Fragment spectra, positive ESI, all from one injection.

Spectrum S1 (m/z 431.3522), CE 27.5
55.0551, 9 C4H7+; 57.0708, 29 C4H9+; 67.0551, 5 C5H7+
69.0708, 9 C5H9+; 71.0863, 18 C5H11+; 81.0705, 11 C6H9+
83.0861, 5 C6H11+; 85.1018, 9 C6H13+; 93.0705, 7 C7H9+
95.0860, 11 C7H11+; 97.1018, 5 C7H13+; 109.0651, 4
137.0598, 18 C8H9O2+; 139.0757, 6 C8H11O2+; 147.0804, 5 C10H11O+
149.0595, 4 C9H9O2+; 151.0756, 38 C9H11O2+; 161.0599, 7 C10H9O2+
161.0966, 4; 165.0548, 13 C9H9O3+; 165.0914, 14 C10H13O2+
167.0705, 100 C9H11O3+; 175.0753, 8 C11H11O2+; 177.0910, 4 C11H13O2+
179.0703, 6 C10H11O3+; 179.1071, 4 C11H15O2+; 181.0859, 5 C10H13O3+
189.0914, 9 C12H13O2+; 193.0866, 12 C11H13O3+; 203.1073, 4 C13H15O2+
207.1022, 14 C12H15O3+; 217.1223, 4 C14H17O2+; 221.1179, 7 C13H17O3+
235.1335, 4 C14H19O3+; 413.3423, 5 C28H45O2+ loss of H2O; 431.3516, 38 C28H47O3+ precursor
ID: The ion is C28H47O3+.

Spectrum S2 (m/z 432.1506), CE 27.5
57.0344, 16 C3H5O+; 60.0452, 8 C2H6NO+; 69.0343, 29 C4H5O+
70.0659, 10 C4H8N+; 72.0816, 11 C4H10N+; 73.0292, 28 C3H5O2+
85.0291, 41 C4H5O2+; 86.0972, 15 C5H12N+; 87.0446, 9 C4H7O2+
97.0291, 28 C5H5O2+; 106.0503, 6 C3H8NO3+; 106.0657, 14 C7H8N+
115.0394, 17 C5H7O3+; 120.0449, 100 C7H6NO+; 127.0391, 17 C6H7O3+
129.1023, 5; 132.0446, 14 C8H6NO+; 133.0497, 10 C5H9O4+
134.0602, 12 C8H8NO+; 136.0754, 5 C8H10NO+; 138.0552, 74 C7H8NO2+
145.0499, 7 C6H9O4+; 149.0957, 6 C10H13O+; 162.0553, 11 C9H8NO2+
164.0705, 5 C9H10NO2+; 180.0656, 9 C9H10NO3+; 185.1649, 5
198.0551, 19 C12H8NO2+; 207.1022, 10 C12H15O3+; 216.0667, 6 C12H10NO3+
228.0656, 5 C13H10NO3+; 264.0870, 19 C13H14NO5+; 270.0992, 6
282.0968, 5 C13H16NO6+; 300.1082, 7 C13H18NO7+; 313.0708, 5 C17H13O6+
ID: C18H26NO11+; most likely C18H25NO11 as [M+H]+. No structure assigned.
Chance of each structure for C18H25NO11 [M+H]+: 0.07 O=C(O)c1ccccc1NC1OC(COC2OCC(O)C(O)C2O)C(O)C(O)C1O (in silico); 0.05 Nc1ccccc1C(=O)OC1OC(COC2OCC(O)C(O)C2O)C(O)C(O)C1O (in silico); 0.03 O=C(O)c1ccccc1NC1OC(CO)C(O)C(O)C1OC1OCC(O)C(O)C1O (in silico); 0.85 other

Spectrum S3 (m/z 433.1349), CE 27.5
69.0344, 2; 81.0343, 3; 85.0292, 6 C4H5O2+
97.0292, 4 C5H5O2+; 99.0445, 4 C5H7O2+; 103.0395, 5 C4H7O3+
109.0289, 3; 127.0393, 100 C6H7O3+; 145.0498, 3
181.0498, 5 C9H9O4+; 271.0602, 10 C15H11O5+; 403.1377, 3
ID: C18H25O12+; most likely C18H24O12 as [M+H]+. No structure assigned. Likely class: Saccharolipids.
Chance of each structure for C18H24O12 [M+H]+: 0.30 Licoagroside B, Cc1occc(=O)c1OC1OC(COC(=O)CC(C)(O)CC(=O)O)C(O)C(O)C1O; 0.70 other

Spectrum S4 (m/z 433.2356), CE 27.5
55.0552, 12 C4H7+; 57.0344, 10 C3H5O+; 67.0551, 67 C5H7+
69.0708, 12 C5H9+; 79.0550, 35 C6H7+; 81.0707, 63 C6H9+
83.0863, 7 C6H11+; 91.0549, 24 C7H7+; 93.0706, 48 C7H9+
95.0862, 50 C7H11+; 98.9848, 92 H4O4P+; 105.0703, 14 C8H9+
107.0861, 33 C8H11+; 109.1017, 25 C8H13+; 119.0859, 15 C9H11+
121.1016, 20 C9H13+; 123.1172, 11 C9H15+; 131.0857, 16 C10H11+
133.1014, 9 C10H13+; 135.1172, 19 C10H15+; 145.1016, 13 C11H13+
147.1169, 8 C11H15+; 149.1326, 17 C11H17+; 155.0109, 8 C3H8O5P+
159.1175, 8 C12H15+; 161.1328, 7 C12H17+; 163.1485, 10 C12H19+
173.0212, 15 C3H10O6P+; 173.1331, 8 C13H17+; 175.1485, 6 C13H19+
243.2107, 16 C18H27+; 261.2216, 48 C18H29O+; 283.0607, 11
313.0726, 10; 317.2475, 8; 335.2586, 100 C21H35O3+ loss of H3PO4
ID: C21H38O7P+; most likely C21H37O7P as [M+H]+. No structure assigned. Likely class: Glycerophospholipids.

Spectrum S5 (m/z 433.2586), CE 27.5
55.0187, 11 C3H3O+; 55.0551, 35 C4H7+; 67.0551, 39 C5H7+
69.0707, 13 C5H9+; 79.0549, 47 C6H7+; 81.0705, 32 C6H9+
83.0862, 16 C6H11+; 91.0548, 38 C7H7+; 93.0704, 34 C7H9+
95.0497, 32 C6H7O+; 95.0861, 16 C7H11+; 97.1017, 19 C7H13+
105.0703, 30 C8H9+; 107.0495, 16 C7H7O+; 107.0859, 22 C8H11+
117.0702, 18 C9H9+; 119.0857, 14 C9H11+; 121.0653, 15 C8H9O+
121.1014, 15 C9H13+; 125.0962, 16 C8H13O+; 129.0700, 26 C10H9+
131.0489, 12 C9H7O+; 131.0857, 27 C10H11+; 143.0857, 14 C11H11+
145.0648, 24 C10H9O+; 145.1012, 12 C11H13+; 149.0961, 23 C10H13O+
155.0858, 11 C12H11+; 169.1013, 12 C13H13+; 171.1171, 17 C13H15+
187.1119, 10 C13H15O+; 189.1279, 13 C13H17O+; 323.2005, 26 C22H27O2+
341.2111, 100 C22H29O3+ loss of C3H8O3; 415.2484, 36 C25H35O5+ loss of H2O; 433.2589, 69 C25H37O6+ precursor
ID: The ion is C25H37O6+.

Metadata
Species named by the depositors: Rhynchosia volubilis
Instrument: Q Exactive
Study: Reference metabolome of Rhynchosia volubilis, several tissues, redundant spectra removed
